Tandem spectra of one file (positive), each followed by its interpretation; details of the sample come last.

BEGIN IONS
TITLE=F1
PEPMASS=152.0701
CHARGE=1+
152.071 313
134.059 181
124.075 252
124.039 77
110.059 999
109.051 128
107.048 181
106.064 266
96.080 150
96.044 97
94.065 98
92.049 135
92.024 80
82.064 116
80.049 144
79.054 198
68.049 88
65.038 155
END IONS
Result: Unassigned. Retention time: 957 s.

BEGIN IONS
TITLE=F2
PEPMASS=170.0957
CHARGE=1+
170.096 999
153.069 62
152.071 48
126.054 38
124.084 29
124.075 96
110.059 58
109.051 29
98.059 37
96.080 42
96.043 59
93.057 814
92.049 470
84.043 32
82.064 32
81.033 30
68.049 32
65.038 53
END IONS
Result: Composition C12H12N+; not identified further. Class: Benzene and substituted derivatives. (p = 1.00). Retention time: 957 s.
Peaks:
  65.038 = C5H5+
  92.049 = C6H6N+
  93.057 = C6H7N+•
  153.069 = C12H9+
  170.096 = C12H12N+ precursor

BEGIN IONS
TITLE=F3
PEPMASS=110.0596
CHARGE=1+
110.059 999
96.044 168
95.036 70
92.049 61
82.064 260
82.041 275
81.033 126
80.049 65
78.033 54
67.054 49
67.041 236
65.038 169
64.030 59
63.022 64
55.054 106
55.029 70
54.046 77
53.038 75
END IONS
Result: Composition C6H8NO+; not identified further. (p = 1.00) May be an in-source fragment of F1. Retention time: 957 s.
Peaks:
  53.038 = C4H5+
  55.054 = C4H7+
  63.022 = C5H3+
  64.030 = C5H4+•
  65.038 = C5H5+
  67.054 = C5H7+
  78.033 = C5H4N+
  80.049 = C5H6N+
  81.033 = C5H5O+
  82.064 = C5H8N+
  92.049 = C6H6N+
  95.036 = C5H5NO+•
  96.044 = C5H6NO+
  110.059 = C6H8NO+ precursor

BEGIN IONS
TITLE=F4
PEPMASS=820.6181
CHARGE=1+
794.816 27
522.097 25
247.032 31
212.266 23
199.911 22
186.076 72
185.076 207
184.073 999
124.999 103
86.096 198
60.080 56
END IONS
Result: Level 3: PC O-40:6 | C48H86NO7P | [M+H]+. Retention time: 958 s.
Peaks:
  60.080 = C3H10N+
  86.096 = C5H12N+
  124.999 = C2H6O4P+
  184.073 = C5H15NO4P+

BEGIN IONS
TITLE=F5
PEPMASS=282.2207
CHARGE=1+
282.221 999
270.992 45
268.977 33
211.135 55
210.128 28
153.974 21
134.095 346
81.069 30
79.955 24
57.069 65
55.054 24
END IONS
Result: Composition C20H28N+; not identified further. (p = 1.00). Retention time: 959 s.
Ranked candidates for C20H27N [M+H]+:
  DBDPA, CC(C)(C)c1ccc(Nc2ccc(C(C)(C)C)cc2)cc1 0.05
  N-phenyl-4-(2,4,4-trimethylpentan-2-yl)aniline, CC(C)(C)CC(C)(C)c1ccc(Nc2ccccc2)cc1 0.05
  other 0.90
Peaks:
  55.054 = C4H7+
  57.069 = C4H9+
  81.069 = C6H9+
  134.095 = C9H12N+
  211.135 = C15H17N+•
  282.221 = C20H28N+ precursor

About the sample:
Organism: Homo sapiens
MS platform: Orbitrap Fusion Lumos
Group: suite 3 material C
Extract: cold ethanol protein precipitation
Material: plasma (NIST RM 8231 suite)
Method: C18 HSS T3, positive mode
Dataset: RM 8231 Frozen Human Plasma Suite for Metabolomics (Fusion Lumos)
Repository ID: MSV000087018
